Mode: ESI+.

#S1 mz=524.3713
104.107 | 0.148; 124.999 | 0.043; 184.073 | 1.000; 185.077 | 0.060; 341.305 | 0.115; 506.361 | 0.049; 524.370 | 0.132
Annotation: LPC 18:0, C26H54NO7P, [M+H]+; lysophosphatidylcholine by its class-specific fragments. Observed at 429 s.
Peak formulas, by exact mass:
  524.370 C26H55NO7P+ (precursor)
  506.361 C26H53NO6P+
  341.305 C21H41O3+
  184.073 C5H15NO4P+
  104.107 C5H14NO+

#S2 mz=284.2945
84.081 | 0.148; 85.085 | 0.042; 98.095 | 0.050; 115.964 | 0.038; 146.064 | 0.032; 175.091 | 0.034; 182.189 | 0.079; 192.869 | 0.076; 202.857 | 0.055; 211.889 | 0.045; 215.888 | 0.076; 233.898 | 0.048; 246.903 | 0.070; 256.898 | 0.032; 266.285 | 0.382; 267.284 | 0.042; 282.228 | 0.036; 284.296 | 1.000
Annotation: The ion is C18H38NO+. (p = 1.00). Observed at 562 s.
Peak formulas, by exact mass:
  284.296 C18H38NO+ (precursor)
  266.285 C18H36N+
  182.189 C12H24N+
  84.081 C5H10N+

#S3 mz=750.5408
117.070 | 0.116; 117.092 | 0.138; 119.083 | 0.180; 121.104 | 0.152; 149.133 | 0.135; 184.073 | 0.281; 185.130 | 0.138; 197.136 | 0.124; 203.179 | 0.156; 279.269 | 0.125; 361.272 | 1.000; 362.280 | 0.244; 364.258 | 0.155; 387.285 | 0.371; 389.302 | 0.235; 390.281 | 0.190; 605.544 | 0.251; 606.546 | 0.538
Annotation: The ion is C43H77NO7P+. Likely class: Glycerophospholipids. (p = 0.99). Observed at 565 s.
Peak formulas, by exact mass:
  606.546 C38H72NO4+
  362.280 C19H41NO3P+
  361.272 C23H37O3+
  279.269 C19H35O+
  203.179 C15H23+
  184.073 C5H15NO4P+
  149.133 C11H17+
  117.070 C9H9+

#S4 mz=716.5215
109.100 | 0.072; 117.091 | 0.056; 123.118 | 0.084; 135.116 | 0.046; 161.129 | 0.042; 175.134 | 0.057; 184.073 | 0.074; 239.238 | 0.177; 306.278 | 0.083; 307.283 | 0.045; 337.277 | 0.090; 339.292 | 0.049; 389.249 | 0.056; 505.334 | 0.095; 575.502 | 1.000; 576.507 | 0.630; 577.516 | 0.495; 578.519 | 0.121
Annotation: The ion is C39H75NO8P+. Likely class: Glycerophospholipids. (p = 0.99). Observed at 554 s.
Peak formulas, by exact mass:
  577.516 C37H69O4+
  575.502 C37H67O4+
  389.249 C27H33O2+
  306.278 C20H36NO+
  239.238 C16H31O+
  184.073 C5H15NO4P+
  175.134 C9H19O3+
  123.118 C9H15+
  117.091 C6H13O2+
  109.100 C8H13+

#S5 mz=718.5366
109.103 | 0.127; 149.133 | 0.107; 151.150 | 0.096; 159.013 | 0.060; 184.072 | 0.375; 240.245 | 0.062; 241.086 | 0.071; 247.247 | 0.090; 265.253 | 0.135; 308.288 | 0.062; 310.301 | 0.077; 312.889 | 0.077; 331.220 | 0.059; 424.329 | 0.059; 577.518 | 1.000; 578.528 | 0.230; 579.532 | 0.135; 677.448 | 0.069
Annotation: The ion is C39H77NO8P+. Likely class: Glycerophospholipids. (p = 1.00). Observed at 535 s.
Peak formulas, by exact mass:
  579.532 C37H71O4+
  578.528 C33H73NO4P+
  577.518 C37H69O4+
  265.253 C18H33O+
  241.086 C15H13O3+
  149.133 C11H17+

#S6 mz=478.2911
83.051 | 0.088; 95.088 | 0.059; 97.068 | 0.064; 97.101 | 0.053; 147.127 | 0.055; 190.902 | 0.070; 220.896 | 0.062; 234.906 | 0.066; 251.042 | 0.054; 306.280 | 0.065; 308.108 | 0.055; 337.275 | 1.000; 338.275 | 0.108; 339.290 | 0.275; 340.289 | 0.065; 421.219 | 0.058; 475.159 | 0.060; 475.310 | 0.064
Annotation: Fragments are those of a lysophosphatidylethanolamine. Mass fits LPE 18:2, C23H44NO7P, as [M+H]+. Observed at 728 s.
Peak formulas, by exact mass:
  339.290 C21H39O3+
  337.275 C21H37O3+
  306.280 C20H36NO+
  97.101 C7H13+

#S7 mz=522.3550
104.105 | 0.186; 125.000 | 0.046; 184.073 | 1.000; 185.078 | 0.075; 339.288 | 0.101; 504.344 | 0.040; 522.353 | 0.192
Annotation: The ion is C26H53NO7P+. Likely class: Glycerophospholipids. (p = 1.00). Observed at 403 s.
Peak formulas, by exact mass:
  522.353 C26H53NO7P+ (precursor)
  504.344 C26H51NO6P+
  339.288 C21H39O3+
  184.073 C5H15NO4P+
  125.000 C2H6O4P+

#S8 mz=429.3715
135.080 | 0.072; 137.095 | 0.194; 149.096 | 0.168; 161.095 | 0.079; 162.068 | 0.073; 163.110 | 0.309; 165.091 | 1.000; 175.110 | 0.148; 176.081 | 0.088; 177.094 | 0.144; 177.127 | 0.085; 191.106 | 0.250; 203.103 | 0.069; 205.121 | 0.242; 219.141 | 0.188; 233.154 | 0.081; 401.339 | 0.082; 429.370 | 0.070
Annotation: The ion is C29H49O2+. (p = 0.96). Observed at 607 s.
Peak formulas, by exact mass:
  429.370 C29H49O2+ (precursor)
  401.339 C27H45O2+
  233.154 C15H21O2+
  205.121 C13H17O2+
  191.106 C12H15O2+
  177.127 C12H17O+
  165.091 C10H13O2+
  149.096 C10H13O+
  137.095 C9H13O+
  135.080 C9H11O+

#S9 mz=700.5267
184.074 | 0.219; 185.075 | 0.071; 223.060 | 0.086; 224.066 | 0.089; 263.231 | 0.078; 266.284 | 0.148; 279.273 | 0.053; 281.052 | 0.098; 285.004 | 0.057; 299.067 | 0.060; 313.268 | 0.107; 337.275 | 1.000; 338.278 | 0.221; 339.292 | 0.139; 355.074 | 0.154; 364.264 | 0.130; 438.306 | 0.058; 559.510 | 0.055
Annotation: The ion is C39H75NO7P+. Likely class: Glycerophospholipids. (p = 0.99). Observed at 590 s.
Peak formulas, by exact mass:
  559.510 C37H67O3+
  364.264 C25H34NO+
  339.292 C24H37N+•
  337.275 C21H37O3+
  299.067 C13H16O6P+
  266.284 C18H36N+
  184.074 C5H15NO4P+

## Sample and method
Organism or sample type: Homo sapiens
MS platform: maXis
Material: breast milk
Clinical group: healthy
Method: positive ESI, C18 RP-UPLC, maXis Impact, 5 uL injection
Extract: methanol-water (4:1)
